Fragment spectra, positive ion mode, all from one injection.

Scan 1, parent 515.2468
86.0964:7
103.0393:9
107.0504:6 "C7H7O+"
107.0857:12 "C8H11+"
121.0990:6
127.0387:25
133.1003:93 "C10H13+"
134.1049:14
135.0796:13 "C9H11O+"
137.0951:87 "C9H13O+"
138.0993:11
145.0489:18 "C6H9O4+"
146.0582:8
149.0948:20 "C10H13O+"
149.1315:22 "C11H17+"
173.1312:10 "C13H17+"
175.1472:8 "C13H19+"
184.0736:9
191.1423:100 "C13H19O+"
192.1447:18
193.1569:7
211.1703:13
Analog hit: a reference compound | CC1=C(C=CC(C)OC2OC(CO)C(O)C(O)C2OC2OCC(O)(CO)C2O)C(C)(C)CC(=O)C1 | [M+H]+ | delta +12.0000 | +C. 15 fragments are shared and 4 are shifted. That gives C25H38O11 ([M+H]+). The formula is firmer than the structure. Eluted at 265 s.

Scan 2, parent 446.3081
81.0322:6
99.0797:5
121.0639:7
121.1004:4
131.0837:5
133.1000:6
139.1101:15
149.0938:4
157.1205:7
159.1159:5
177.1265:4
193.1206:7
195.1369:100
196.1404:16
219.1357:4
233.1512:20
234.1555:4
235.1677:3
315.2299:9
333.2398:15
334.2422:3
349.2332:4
Not annotated. Eluted at 338 s.

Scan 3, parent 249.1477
105.0694:20 "C8H9+ (C7H12O3 lost)"
119.0831:22
129.0690:22 "C10H9+ (C5H12O3 lost)"
131.0841:31 "C10H11+ (C5H10O3 lost)"
133.1004:22 "C10H13+ (C5H8O3 lost)"
135.0793:38 "C9H11O+ (C6H10O2 lost)"
143.0852:41 "C11H11+ (C4H10O3 lost)"
144.0921:24
145.1005:26 "C11H13+ (C4H8O3 lost)"
149.0948:20 "C10H13O+ (C5H8O2 lost)"
158.1074:23
159.0802:22 "C11H11O+ (C4H10O2 lost)"
159.1163:42 "C12H15+ (C3H6O3 lost)"
171.0799:22 "C12H11O+ (C3H10O2 lost)"
172.0871:40
173.0952:41 "C12H13O+ (C3H8O2 lost)"
173.1322:45 "C13H17+ (C2H4O3 lost)"
186.1023:68
187.1110:100 "C13H15O+ (C2H6O2 lost)"
188.1134:19
191.0707:22 "C11H11O3+ (C4H10 lost)"
201.1269:30 "C14H17O+ (CH4O2 lost)"
C15H21O3+; most likely C15H20O3 as [M+H]+. No structure assigned. Eluted at 265 s.

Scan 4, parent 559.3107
86.0969:18 "C5H12N+"
102.0549:3
133.0607:21 "C4H9N2O3+"
157.1336:7 "C8H17N2O+"
185.1295:14 "C9H17N2O2+"
187.0724:11
197.1293:11 "C10H17N2O2+"
204.0989:27
215.1402:100
216.1431:14
225.1255:11
243.1350:96
244.1387:12
310.2132:5
317.1833:7
338.2087:11
356.2196:23
357.2229:4
427.2570:6
C24H43N6O9+; most likely C24H42N6O9 as [M+H]+. No structure assigned. Class: Carboxylic acids and derivatives. Eluted at 173 s.

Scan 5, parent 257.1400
105.0703:22 "C8H9+ (C5H12O5 lost)"
122.0378:6
133.0649:28 "C9H9O+ (C4H12O4 lost)"
137.0602:100 "C8H9O2+ (C5H12O3 lost)"
138.0635:5
165.0921:8 "C10H13O2+ (C3H8O3 lost)"
175.0764:3
C13H21O5+; most likely C13H20O5 as [M+H]+. No structure assigned. Class: Phenol ethers. Eluted at 183 s.
Structure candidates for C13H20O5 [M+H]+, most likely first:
  2-[4-(3-Hydroxypropyl)-2-methoxyphenoxy]-1,3-propanediol, COc1cc(CCCO)ccc1OC(CO)CO: 0.22
  none of these: 0.78

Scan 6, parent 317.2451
79.0536:43 "C6H7+"
81.0325:59 "C5H5O+"
91.0523:31 "C7H7+"
93.0687:38 "C7H9+"
95.0468:43
95.0846:26 "C7H11+"
105.0688:64 "C8H9+"
107.0478:34 "C7H7O+"
107.0847:28 "C8H11+"
119.0829:45
121.0631:73 "C8H9O+ (C13H24O lost)"
121.1005:34 "C9H13+ (C12H20O2 lost)"
129.0688:38 "C10H9+ (C11H24O2 lost)"
131.0841:58 "C10H11+ (C11H22O2 lost)"
133.0992:37 "C10H13+ (C11H20O2 lost)"
143.0844:27 "C11H11+ (C10H22O2 lost)"
145.0989:36
147.1131:33
149.0971:26 "C10H13O+ (C11H20O lost)"
193.1194:53
203.1410:100 "C14H19O+ (C7H14O lost)"
317.2466:34 "C21H33O2+ precursor"
Ion formula C21H33O2+; adduct and structure open. Eluted at 294 s.

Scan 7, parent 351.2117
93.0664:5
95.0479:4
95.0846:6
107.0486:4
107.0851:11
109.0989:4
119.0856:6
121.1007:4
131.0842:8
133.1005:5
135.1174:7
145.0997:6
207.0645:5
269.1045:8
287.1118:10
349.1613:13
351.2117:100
No confident match or formula. Eluted at 299 s.

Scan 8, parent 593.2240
86.0981:3
120.0808:5
129.1035:6
147.0434:14 "C9H7O2+"
177.0562:14 "C10H9O3+"
201.1278:4
247.1360:3
267.0862:3
287.1267:99
288.1319:20
329.0868:77
330.0889:11
593.2245:100 "C27H38NaO13+ precursor"
C27H38NaO13+; most likely C27H38O13 as [M+Na]+. No structure assigned. Class: Saccharolipids. Eluted at 254 s.

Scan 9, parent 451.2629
125.0179:1
349.2316:23 "C19H34NaO4+ (C4H6O3 lost)"
350.2347:4
351.1757:1 "C17H28NaO6+ (C6H12O lost)"
351.2403:1
373.2314:4 "C21H34NaO4+ (C2H6O3 lost)"
374.2389:1
391.2430:7 "C21H36NaO5+ (C2H4O2 lost)"
392.2440:1
449.2465:3
451.2622:100 "C23H40NaO7+ precursor"
C23H40NaO7+; most likely C23H40O7 as [M+Na]+. No structure assigned. Eluted at 310 s.

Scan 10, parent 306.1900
81.0331:10 "C5H5O+"
81.0697:5 "C6H9+"
83.0487:4 "C5H7O+"
95.0484:7 "C6H7O+"
97.1011:6 "C7H13+"
105.0691:7 "C8H9+"
107.0844:5 "C8H11+ (C6H17NO6 lost)"
111.0798:5 "C7H11O+ (C7H17NO5 lost)"
119.0848:10 "C9H11+ (C5H17NO6 lost)"
125.0961:5 "C8H13O+ (C6H15NO5 lost)"
131.0847:10 "C10H11+ (C4H17NO6 lost)"
133.1000:8 "C10H13+ (C4H15NO6 lost)"
147.1168:17 "C11H15+ (C3H13NO6 lost)"
149.0960:8 "C10H13O+ (C4H15NO5 lost)"
157.1007:15 "C12H13+ (C2H15NO6 lost)"
165.1261:7 "C11H17O+ (C3H11NO5 lost)"
175.1119:23 "C12H15O+ (C2H13NO5 lost)"
193.1217:83 "C12H17O2+ (C2H11NO4 lost)"
194.1247:9
211.1326:100 "C12H19O3+ (C2H9NO3 lost)"
212.1352:7
261.1004:6
C14H28NO6+; most likely C14H24O6 as [M+NH4]+. No structure assigned. Eluted at 263 s.

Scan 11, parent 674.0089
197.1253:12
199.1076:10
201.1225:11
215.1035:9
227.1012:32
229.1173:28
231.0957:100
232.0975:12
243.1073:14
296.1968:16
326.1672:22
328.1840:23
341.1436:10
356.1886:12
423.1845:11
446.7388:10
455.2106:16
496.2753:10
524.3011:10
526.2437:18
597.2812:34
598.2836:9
No confident match or formula. Eluted at 273 s.

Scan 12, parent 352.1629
69.0710:10 "C5H9+"
85.0292:34 "C4H5O2+"
86.0966:8
87.0082:28 "C3H3O3+"
97.0293:27 "C5H5O2+"
99.0441:9 "C5H7O2+"
105.0183:28 "C3H5O4+"
109.0297:30 "C6H5O2+"
110.0715:7
120.0815:36
127.0394:100 "C6H7O3+"
129.0192:12 "C5H5O4+"
129.1026:17
145.0501:71 "C6H9O4+"
147.0304:10
159.0008:9
159.0294:51 "C6H7O5+ (C8H19NO4 lost)"
162.0935:9
189.0406:13 "C7H9O6+ (C7H17NO3 lost)"
207.1156:29
231.0512:25
249.0608:7 "C9H13O8+ (C5H13NO lost)"
Ion formula C14H26NO9+; adduct and structure open. Eluted at 189 s.

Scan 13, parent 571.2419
103.0391:8 "C4H7O3+"
109.0288:5 "C6H5O2+"
127.0394:20 "C6H7O3+"
135.0808:11 "C9H11O+"
145.0503:15 "C6H9O4+"
149.0963:6 "C10H13O+"
163.0756:14 "C10H11O2+"
173.0966:4 "C12H13O+"
173.1335:11 "C13H17+"
187.1127:36 "C13H15O+"
188.1163:6
191.0710:8 "C11H11O3+"
201.1286:44 "C14H17O+"
202.1319:7
205.1237:20 "C13H17O2+"
211.1131:4 "C15H15O+"
219.1393:18 "C14H19O2+"
229.1236:66 "C15H17O2+"
230.1267:11
247.1343:100 "C15H19O3+"
248.1376:18
265.1451:6 "C15H21O4+"
Ion formula C27H39O13+; adduct and structure open. Eluted at 253 s.

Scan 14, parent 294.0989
119.0496:21 "C8H7O+ (C6H9NO5 lost)"
146.0606:13 "C9H8NO+ (C5H8O5 lost)"
147.0444:100 "C9H7O2+ (C5H9NO4 lost)"
148.0480:10
174.0560:4
C14H16NO6+; most likely C14H15NO6 as [M+H]+. No structure assigned. Class: Cinnamic acids and derivatives. Eluted at 178 s.
Structure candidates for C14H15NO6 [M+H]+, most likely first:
  O=C(O)CCC(NC(=O)C=Cc1ccc(O)cc1)C(=O)O: 0.15
  none of these: 0.85

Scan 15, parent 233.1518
79.0537:39 "C6H7+ (C9H14O2 lost)"
81.0331:60 "C5H5O+ (C10H16O lost)"
81.0677:9
83.0479:12 "C5H7O+ (C10H14O lost)"
91.0529:40 "C7H7+ (C8H14O2 lost)"
93.0688:20 "C7H9+ (C8H12O2 lost)"
95.0487:29 "C6H7O+ (C9H14O lost)"
95.0836:14 "C7H11+ (C8H10O2 lost)"
105.0431:45
105.0683:20 "C8H9+ (C7H12O2 lost)"
107.0488:45 "C7H7O+ (C8H14O lost)"
117.0691:17 "C9H9+ (C6H12O2 lost)"
119.0834:20 "C9H11+ (C6H10O2 lost)"
121.0632:100 "C8H9O+ (C7H12O lost)"
128.0640:10
129.0691:15 "C10H9+ (C5H12O2 lost)"
131.0852:26 "C10H11+ (C5H10O2 lost)"
135.0786:14 "C9H11O+ (C6H10O lost)"
145.0985:13
147.0799:11 "C10H11O+ (C5H10O lost)"
216.0390:10
233.1512:30 "C15H21O2+ precursor"
Ion formula C15H21O2+; adduct and structure open. Eluted at 336 s.

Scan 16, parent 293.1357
117.0691:8 "C9H9+ (C7H12O5 lost)"
136.0602:15
145.0637:10 "C10H9O+ (C6H12O4 lost)"
159.0798:9 "C11H11O+ (C5H10O4 lost)"
161.0568:10
173.0579:22 "C11H9O2+ (C5H12O3 lost)"
175.0747:17 "C11H11O2+ (C5H10O3 lost)"
187.0737:34 "C12H11O2+ (C4H10O3 lost)"
189.0881:7
191.0682:17 "C11H11O3+ (C5H10O2 lost)"
203.0681:62 "C12H11O3+ (C4H10O2 lost)"
204.0734:10
205.0829:23
215.0683:70 "C13H11O3+ (C3H10O2 lost)"
216.0720:8
217.0830:7 "C13H13O3+ (C3H8O2 lost)"
221.0792:100 "C12H13O4+ (C4H8O lost)"
222.0816:13
229.1202:9 "C15H17O2+ (CH2O2 + H2O lost)"
233.0785:55 "C13H13O4+ (C3H8O lost)"
257.1143:28 "C16H17O3+ (2 H2O lost)"
275.1262:14 "C16H19O4+ (H2O lost)"
Ion formula C16H21O5+; adduct and structure open. Class: Benzopyrans. Eluted at 287 s.
Structure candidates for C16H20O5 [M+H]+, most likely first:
  Coriandrone B, COc1cc2c(c3c1CC(O)C(C)(C)O3)C(=O)OC(C)C2: 0.15
  C=C(C)C(O)Cc1c(OC)cc2c(c1O)C(=O)OC(C)C2: 0.07
  COc1cc2c(c(O)c1CC1OC1(C)C)C(=O)OC(C)C2 (in silico): 0.05
  Coriandrone A, COc1cc2c(c3c1CC(C(C)(C)O)O3)C(=O)OC(C)C2: 0.05
  none of these: 0.68

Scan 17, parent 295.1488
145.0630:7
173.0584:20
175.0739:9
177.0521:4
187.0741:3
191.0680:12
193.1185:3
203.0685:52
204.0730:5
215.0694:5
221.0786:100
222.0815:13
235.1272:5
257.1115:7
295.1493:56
No confident match or formula. Eluted at 278 s.

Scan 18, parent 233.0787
115.0531:4 "C9H7+ (C4H6O4 lost)"
116.0603:7
128.0607:31
129.0679:42 "C10H9+ (C3H4O4 lost)"
131.0846:5 "C10H11+ (C3H2O4 lost)"
144.0548:15
145.0621:4
155.0583:13
156.0551:4
157.0691:11
159.0784:28 "C11H11O+ (C2H2O3 lost)"
171.0427:8 "C11H7O2+ (C2H6O2 lost)"
172.0504:34
173.0571:8
185.0581:4 "C12H9O2+ (CH4O2 lost)"
187.0736:99 "C12H11O2+ (CH2O2 lost)"
188.0772:9
200.0450:54
201.0490:5
215.0683:100 "C13H11O3+ (H2O lost)"
216.0721:9
233.0785:6 "C13H13O4+ precursor"
C13H13O4+; most likely C13H12O4 as [M+H]+. No structure assigned. Eluted at 291 s.
Structure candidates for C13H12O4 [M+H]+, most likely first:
  Dihydrocoriandrin, COc1c2c(cc3occc13)CC(C)OC2=O: 0.26
  none of these: 0.74

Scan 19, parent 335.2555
81.0326:83 "C5H5O+"
81.0693:26 "C6H9+"
91.0526:47 "C7H7+"
93.0691:28 "C7H9+"
95.0483:29 "C6H7O+"
95.0843:43 "C7H11+"
105.0686:43 "C8H9+"
107.0835:39 "C8H11+"
109.1002:38 "C8H13+"
117.0687:47 "C9H9+"
119.0844:60 "C9H11+"
121.0637:75 "C8H9O+"
121.0996:35 "C9H13+"
131.0841:100 "C10H11+"
133.0984:30
135.0793:40 "C9H11O+"
145.1008:64 "C11H13+ (C10H22O3 lost)"
147.0794:36 "C10H11O+ (C11H24O2 lost)"
147.1152:32 "C11H15+ (C10H20O3 lost)"
157.0992:28 "C12H13+ (C9H22O3 lost)"
159.1134:29
195.1363:53 "C12H19O2+ (C9H16O lost)"
Ion formula C21H35O3+; adduct and structure open. Eluted at 322 s.

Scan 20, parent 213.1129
79.0520:4
91.0556:9 "C7H7+ (C4H10O4 lost)"
95.0492:6 "C6H7O+ (C5H10O3 lost)"
103.0549:9 "C8H7+ (C3H10O4 lost)"
105.0469:3
105.0694:7 "C8H9+ (C3H8O4 lost)"
106.0416:5
107.0485:37 "C7H7O+ (C4H10O3 lost)"
115.0538:6 "C9H7+ (C2H10O4 lost)"
120.0565:6
122.0363:6
123.0438:20 "C7H7O2+ (C4H10O2 lost)"
124.0502:7
135.0789:12 "C9H11O+ (C2H6O3 lost)"
137.0602:6 "C8H9O2+ (C3H8O2 lost)"
139.0383:5 "C7H7O3+ (C4H10O lost)"
147.0427:10 "C9H7O2+ (C2H10O2 lost)"
152.0469:8
163.0732:4 "C10H11O2+ (CH6O2 lost)"
167.0707:100 "C9H11O3+ (C2H6O lost)"
168.0768:13
180.0793:4
C11H17O4+; most likely C11H16O4 as [M+H]+. No structure assigned. Class: Phenols. Eluted at 172 s.

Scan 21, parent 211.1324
79.0544:44 "C6H7+ (C6H12O3 lost)"
81.0328:72 "C5H5O+ (C7H14O2 lost)"
81.0694:61 "C6H9+ (C6H10O3 lost)"
83.0486:58 "C5H7O+ (C7H12O2 lost)"
91.0533:100 "C7H7+ (C5H12O3 lost)"
93.0698:34 "C7H9+ (C5H10O3 lost)"
95.0481:42 "C6H7O+ (C6H12O2 lost)"
95.0852:43 "C7H11+ (C5H8O3 lost)"
105.0445:42
105.0696:98 "C8H9+ (C4H10O3 lost)"
107.0480:17 "C7H7O+ (C5H12O2 lost)"
107.0855:26 "C8H11+ (C4H8O3 lost)"
119.0842:49 "C9H11+ (C3H8O3 lost)"
129.0684:51 "C10H9+ (C2H10O3 lost)"
131.0847:39 "C10H11+ (C2H8O3 lost)"
133.0997:24 "C10H13+ (C2H6O3 lost)"
142.0761:26
147.1160:24 "C11H15+ (CH2O2 + H2O lost)"
149.0965:17 "C10H13O+ (C2H6O2 lost)"
157.1014:20 "C12H13+ (3 H2O lost)"
175.1102:18 "C12H15O+ (2 H2O lost)"
193.1204:29 "C12H17O2+ (H2O lost)"
Ion formula C12H19O3+; adduct and structure open. Eluted at 263 s.

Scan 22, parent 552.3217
86.0973:23 "C5H12N+"
110.0728:18
114.0567:4
129.1032:4 "C6H13N2O+"
136.0773:18 "C8H10NO+"
143.1197:12
156.0791:100 "C11H10N+"
157.0817:9
171.0792:7 "C12H11O+"
171.1155:3
183.1527:3
251.1546:5 "C17H19N2+"
256.1696:31
257.1721:5
269.1653:34 "C17H21N2O+"
270.1685:6
284.1649:31
285.1670:6
439.2721:4
552.3225:34
C25H42N7O7+; most likely C25H41N7O7 as [M+H]+. No structure assigned. Class: Polypeptides. Eluted at 215 s.

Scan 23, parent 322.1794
72.0814:18 "C4H10N+"
116.0718:3
120.0814:75 "C8H10N+"
121.0846:6
129.1030:100 "C6H13N2O+ (C10H11NO3 lost)"
130.1062:6
136.0636:5
149.0630:3
157.0974:4 "C7H13N2O2+ (C9H11NO2 lost)"
166.0884:17
C16H24N3O4+; most likely C16H23N3O4 as [M+H]+. No structure assigned. Eluted at 196 s.

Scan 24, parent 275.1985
79.0532:16 "C6H7+ (C12H20O2 lost)"
81.0678:12
91.0530:40 "C7H7+ (C11H20O2 lost)"
93.0685:29 "C7H9+ (C11H18O2 lost)"
95.0846:19 "C7H11+ (C11H16O2 lost)"
105.0689:76 "C8H9+ (C10H18O2 lost)"
107.0834:20
115.0528:11 "C9H7+ (C9H20O2 lost)"
117.0688:27 "C9H9+ (C9H18O2 lost)"
119.0841:67 "C9H11+ (C9H16O2 lost)"
121.0993:13 "C9H13+ (C9H14O2 lost)"
131.0855:37 "C10H11+ (C8H16O2 lost)"
133.1004:100 "C10H13+ (C8H14O2 lost)"
135.1136:13
145.0978:42
147.1147:43 "C11H15+ (C7H12O2 lost)"
149.0983:19
159.1136:14
161.1290:26
163.1096:21 "C11H15O+ (C7H12O lost)"
171.1159:11 "C13H15+ (C5H12O2 lost)"
275.1968:64 "C18H27O2+ precursor"
Ion formula C18H27O2+; adduct and structure open. Class: Fatty Acyls. Eluted at 299 s.

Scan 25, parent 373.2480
84.0443:44 "C4H6NO+"
84.0812:28 "C5H10N+"
86.0971:100 "C5H12N+"
102.0551:30 "C4H8NO2+"
110.0714:10 "C5H8N3+"
120.0832:18
129.0663:67 "C5H9N2O2+"
129.1034:60 "C6H13N2O+"
132.1027:20 "C6H14NO2+"
143.1206:10
152.1091:19
162.0788:23
169.1371:23
170.1221:10
185.1685:17
196.1468:93
197.1303:90
198.1336:14
214.1558:41 "C10H20N3O2+ (C7H13NO3 lost)"
215.1416:63 "C15H19O+ (C2H14N4O4 lost)"
216.1395:11 "C14H18NO+ (C3H15N3O4 lost)"
224.1406:11
C17H33N4O5+; most likely C17H32N4O5 as [M+H]+. No structure assigned. Eluted at 200 s.

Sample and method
Source given for the study: food metagenome
Mass spectrometer: maXis
Extract: ethanol-water
Method: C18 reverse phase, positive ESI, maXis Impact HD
Material: food
Study: GFOP - Food - Plate1-26;28
